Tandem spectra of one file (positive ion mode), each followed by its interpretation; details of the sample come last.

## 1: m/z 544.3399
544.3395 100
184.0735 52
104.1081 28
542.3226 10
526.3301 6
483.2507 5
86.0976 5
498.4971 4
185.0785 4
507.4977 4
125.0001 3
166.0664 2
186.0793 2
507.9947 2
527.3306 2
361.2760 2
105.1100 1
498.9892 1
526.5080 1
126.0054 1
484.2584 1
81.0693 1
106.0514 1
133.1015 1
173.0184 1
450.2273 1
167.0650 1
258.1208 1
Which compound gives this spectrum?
[M+H]+ of LPC 20:4, C28H50NO7P (rule-based lipid annotation). RT 8.2 min.
Assigned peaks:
86.0976 = C5H12N+
104.1081 = C5H14NO+
125.0001 = C2H6O4P+
166.0664 = C12H8N+
184.0735 = C5H15NO4P+
526.3301 = C28H49NO6P+ loss of H2O
544.3395 = precursor

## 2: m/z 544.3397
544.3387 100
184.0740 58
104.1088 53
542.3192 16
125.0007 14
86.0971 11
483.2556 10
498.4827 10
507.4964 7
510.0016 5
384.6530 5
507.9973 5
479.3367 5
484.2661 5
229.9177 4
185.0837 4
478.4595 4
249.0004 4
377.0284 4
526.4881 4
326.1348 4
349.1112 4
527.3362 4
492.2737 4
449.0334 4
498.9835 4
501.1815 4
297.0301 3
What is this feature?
Level 3: LPC 20:4 | C28H50NO7P | [M+H]+. RT 8.2 min.
Assigned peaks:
86.0971 = C5H12N+
125.0007 = C2H6O4P+
184.0740 = C5H15NO4P+
544.3387 = precursor

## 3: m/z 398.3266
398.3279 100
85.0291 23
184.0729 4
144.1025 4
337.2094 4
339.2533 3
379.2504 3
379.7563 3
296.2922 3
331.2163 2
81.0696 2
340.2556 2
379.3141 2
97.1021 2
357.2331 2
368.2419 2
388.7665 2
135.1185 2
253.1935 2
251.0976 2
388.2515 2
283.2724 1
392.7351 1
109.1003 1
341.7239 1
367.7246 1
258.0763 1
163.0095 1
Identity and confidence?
Level 3: CAR 16:1 | C23H43NO4 | [M+H]+. RT 8.3 min.
Assigned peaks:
81.0696 = C6H9+
85.0291 = C4H5O2+
97.1021 = C7H13+
144.1025 = C7H14NO2+
184.0729 = C9H12O4+•
398.3279 = precursor

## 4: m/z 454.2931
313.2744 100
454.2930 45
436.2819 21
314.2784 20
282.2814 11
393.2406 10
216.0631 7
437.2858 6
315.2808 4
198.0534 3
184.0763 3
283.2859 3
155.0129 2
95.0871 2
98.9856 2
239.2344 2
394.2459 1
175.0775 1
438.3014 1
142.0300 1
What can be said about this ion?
Level 3: LPE 16:0 | C21H44NO7P | [M+H]+. The spectrum gives chain length, not branching or attachment site. RT 8.3 min.
Assigned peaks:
216.0631 = C5H15NO6P+
313.2744 = C19H37O3+
393.2406 = C19H38O6P+ loss of C2H7NO
454.2930 = precursor

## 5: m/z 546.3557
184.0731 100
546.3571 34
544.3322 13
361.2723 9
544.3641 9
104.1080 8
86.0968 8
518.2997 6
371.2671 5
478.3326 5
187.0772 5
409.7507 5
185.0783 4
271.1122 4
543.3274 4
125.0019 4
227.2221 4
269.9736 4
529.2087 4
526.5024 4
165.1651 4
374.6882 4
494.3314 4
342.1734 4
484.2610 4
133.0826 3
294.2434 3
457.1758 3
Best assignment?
Lipid: LPC 20:3 (C28H52NO7P, [M+H]+). The chain is known only by its carbons and double bonds. RT 8.3 min.
Assigned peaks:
86.0968 = C5H12N+
104.1080 = C5H14NO+
184.0731 = C5H15NO4P+
478.3326 = C24H49NO6P+ loss of C4H4O
546.3571 = precursor

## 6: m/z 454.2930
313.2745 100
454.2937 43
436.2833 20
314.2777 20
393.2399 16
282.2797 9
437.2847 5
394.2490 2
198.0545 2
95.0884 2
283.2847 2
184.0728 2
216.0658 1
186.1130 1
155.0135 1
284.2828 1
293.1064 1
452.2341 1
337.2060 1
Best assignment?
Level 3: LPE 16:0 | C21H44NO7P | [M+H]+. RT 8.3 min.
Assigned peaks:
282.2797 = C18H36NO+
313.2745 = C19H37O3+
436.2833 = C21H43NO6P+ loss of H2O
454.2937 = precursor

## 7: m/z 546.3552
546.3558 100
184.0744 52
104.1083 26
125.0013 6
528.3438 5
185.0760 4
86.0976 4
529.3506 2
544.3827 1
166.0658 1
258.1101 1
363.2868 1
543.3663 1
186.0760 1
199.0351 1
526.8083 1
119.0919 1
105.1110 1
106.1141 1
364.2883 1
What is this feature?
LPC 20:3, C28H52NO7P, [M+H]+; lysophosphatidylcholine by its class-specific fragments. RT 8.4 min.
Assigned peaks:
86.0976 = C5H12N+
104.1083 = C5H14NO+
125.0013 = C2H6O4P+
184.0744 = C5H15NO4P+
546.3558 = precursor

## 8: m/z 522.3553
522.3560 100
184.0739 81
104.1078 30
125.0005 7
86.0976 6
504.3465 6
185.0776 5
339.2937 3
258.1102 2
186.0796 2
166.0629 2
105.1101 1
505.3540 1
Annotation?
lysophosphatidylcholine; LPC 18:1; C26H52NO7P; [M+H]+. RT 8.6 min.
Assigned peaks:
86.0976 = C5H12N+
104.1078 = C5H14NO+
125.0005 = C2H6O4P+
184.0739 = C5H15NO4P+
504.3465 = C26H51NO6P+ loss of H2O
522.3560 = precursor

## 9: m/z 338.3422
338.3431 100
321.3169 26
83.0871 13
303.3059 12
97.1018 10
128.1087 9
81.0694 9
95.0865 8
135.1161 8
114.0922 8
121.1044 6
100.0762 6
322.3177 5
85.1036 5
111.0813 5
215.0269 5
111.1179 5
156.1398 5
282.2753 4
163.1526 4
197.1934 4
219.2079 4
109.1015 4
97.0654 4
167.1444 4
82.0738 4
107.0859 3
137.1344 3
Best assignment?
The ion is C22H44NO+. (p = 0.90). RT 8.7 min.
Assigned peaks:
81.0694 = C6H9+
95.0865 = C7H11+
97.0654 = C6H9O+
97.1018 = C7H13+
100.0762 = C5H10NO+
107.0859 = C8H11+
109.1015 = C8H13+
111.0813 = C7H11O+
111.1179 = C8H15+
114.0922 = C6H12NO+
156.1398 = C9H18NO+
167.1444 = C11H19O+
303.3059 = C22H39+ loss of H2O + NH3
321.3169 = C22H41O+ loss of NH3
338.3431 = precursor

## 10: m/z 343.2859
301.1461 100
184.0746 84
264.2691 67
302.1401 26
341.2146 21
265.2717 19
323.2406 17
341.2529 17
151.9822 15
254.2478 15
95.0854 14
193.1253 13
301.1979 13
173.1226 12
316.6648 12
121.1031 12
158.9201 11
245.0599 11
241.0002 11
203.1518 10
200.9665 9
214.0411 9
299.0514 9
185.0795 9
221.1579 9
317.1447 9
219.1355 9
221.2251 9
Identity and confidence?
Unassigned. RT 8.9 min.

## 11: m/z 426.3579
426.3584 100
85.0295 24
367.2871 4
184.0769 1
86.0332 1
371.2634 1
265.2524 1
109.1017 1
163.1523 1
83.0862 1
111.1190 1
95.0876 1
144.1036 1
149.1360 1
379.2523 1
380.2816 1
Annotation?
The ion is C25H48NO4+. (p = 1.00). RT 9.0 min.
Assigned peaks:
85.0295 = C4H5O2+
426.3584 = precursor

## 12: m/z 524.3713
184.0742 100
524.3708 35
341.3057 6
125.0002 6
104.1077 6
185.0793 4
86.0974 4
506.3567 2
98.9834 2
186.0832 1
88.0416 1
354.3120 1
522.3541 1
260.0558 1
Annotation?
Level 3: LPC 18:0 | C26H54NO7P | [M+H]+. RT 9.0 min.
Assigned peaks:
104.1077 = C5H14NO+
125.0002 = C2H6O4P+
184.0742 = C5H15NO4P+
341.3057 = C21H41O3+
524.3708 = precursor

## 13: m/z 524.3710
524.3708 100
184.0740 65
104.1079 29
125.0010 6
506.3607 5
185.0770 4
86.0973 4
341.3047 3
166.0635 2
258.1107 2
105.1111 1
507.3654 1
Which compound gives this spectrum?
lysophosphatidylcholine; LPC 18:0; C26H54NO7P; [M+H]+. The spectrum gives chain length, not branching or attachment site. RT 9.2 min.
Assigned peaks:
86.0973 = C5H12N+
104.1079 = C5H14NO+
125.0010 = C2H6O4P+
184.0740 = C5H15NO4P+
524.3708 = precursor

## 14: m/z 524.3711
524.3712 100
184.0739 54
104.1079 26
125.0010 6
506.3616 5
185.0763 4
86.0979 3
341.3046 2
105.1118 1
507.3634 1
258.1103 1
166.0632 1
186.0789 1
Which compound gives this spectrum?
[M+H]+ of LPC 18:0, C26H54NO7P (rule-based lipid annotation). RT 9.2 min.
Assigned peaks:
104.1079 = C5H14NO+
125.0010 = C2H6O4P+
184.0739 = C5H15NO4P+
506.3616 = C26H53NO6P+ loss of H2O
524.3712 = precursor

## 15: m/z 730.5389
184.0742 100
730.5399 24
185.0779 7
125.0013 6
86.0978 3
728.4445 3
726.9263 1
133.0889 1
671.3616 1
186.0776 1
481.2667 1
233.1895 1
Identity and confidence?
PC 32:2, C40H76NO8P, [M+H]+; phosphatidylcholine by its class-specific fragments. RT 9.2 min.
Assigned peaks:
125.0013 = C2H6O4P+
184.0742 = C5H15NO4P+
730.5399 = precursor

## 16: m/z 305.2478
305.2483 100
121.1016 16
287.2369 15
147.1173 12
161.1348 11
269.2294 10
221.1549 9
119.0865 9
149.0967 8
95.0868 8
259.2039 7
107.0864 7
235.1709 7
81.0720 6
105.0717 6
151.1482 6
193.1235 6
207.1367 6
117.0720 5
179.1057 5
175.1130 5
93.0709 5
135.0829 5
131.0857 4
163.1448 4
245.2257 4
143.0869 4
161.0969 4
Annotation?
The ion is C20H33O2+. (p = 1.00). RT 10.3 min.
Assigned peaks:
93.0709 = C7H9+
95.0868 = C7H11+
107.0864 = C8H11+
119.0865 = C9H11+
121.1016 = C9H13+
131.0857 = C10H11+
143.0869 = C11H11+
147.1173 = C11H15+
149.0967 = C10H13O+
151.1482 = C11H19+
161.0969 = C11H13O+
175.1130 = C12H15O+
193.1235 = C12H17O2+
221.1549 = C14H21O2+ loss of C6H12
235.1709 = C15H23O2+ loss of C5H10
305.2483 = precursor

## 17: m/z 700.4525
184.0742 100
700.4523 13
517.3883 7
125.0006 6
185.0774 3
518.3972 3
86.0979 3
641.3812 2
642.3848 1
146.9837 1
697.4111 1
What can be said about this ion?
The ion is C35H68NNaO9P+. This ion alone may not settle the call. (p = 0.93). RT 10.5 min.
Assigned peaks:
517.3883 = C30H54NaO5+
700.4523 = precursor

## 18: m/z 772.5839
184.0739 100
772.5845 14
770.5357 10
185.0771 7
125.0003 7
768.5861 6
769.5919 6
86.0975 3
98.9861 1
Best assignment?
The ion is C43H83NO8P+. (p = 1.00). RT 11.2 min.
Assigned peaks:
125.0003 = C2H6O4P+
184.0739 = C5H15NO4P+
772.5845 = precursor

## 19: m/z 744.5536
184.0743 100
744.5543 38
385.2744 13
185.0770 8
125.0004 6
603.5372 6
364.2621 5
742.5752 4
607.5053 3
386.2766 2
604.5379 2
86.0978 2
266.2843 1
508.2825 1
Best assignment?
The ion is C41H79NO8P+. Likely class: Glycerophospholipids. (p = 1.00). RT 11.2 min.
Assigned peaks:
125.0004 = C2H6O4P+
184.0743 = C5H15NO4P+
364.2621 = C18H39NO4P+
385.2744 = C25H37O3+
603.5372 = C39H71O4+
744.5543 = precursor

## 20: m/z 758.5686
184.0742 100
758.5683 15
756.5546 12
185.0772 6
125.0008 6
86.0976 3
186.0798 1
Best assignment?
Fragments are those of a phosphatidylcholine. Mass fits PC 34:2, C42H80NO8P, as [M+H]+. RT 11.2 min.
Assigned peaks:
125.0008 = C2H6O4P+
184.0742 = C5H15NO4P+
758.5683 = precursor

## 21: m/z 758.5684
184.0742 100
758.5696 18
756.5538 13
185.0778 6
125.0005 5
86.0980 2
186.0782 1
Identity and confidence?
Fragments are those of a phosphatidylcholine. Mass fits PC 34:2, C42H80NO8P, as [M+H]+. RT 11.2 min.
Assigned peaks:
125.0005 = C2H6O4P+
184.0742 = C5H15NO4P+
758.5696 = precursor

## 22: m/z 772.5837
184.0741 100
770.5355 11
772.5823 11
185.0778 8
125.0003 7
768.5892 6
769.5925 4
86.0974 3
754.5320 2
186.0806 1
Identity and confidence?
The ion is C43H83NO8P+. (p = 1.00). RT 11.2 min.
Assigned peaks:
125.0003 = C2H6O4P+
184.0741 = C5H15NO4P+
772.5823 = precursor

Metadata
Organism: Mus musculus
Acquired on: maXis 4G
Setting: germ-free
Material: portal vein blood plasma
Dose: undiluted
Extract: methanol
Project: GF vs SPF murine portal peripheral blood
Tags: blood, mouse, bile acids, portal, peripheral, SPF
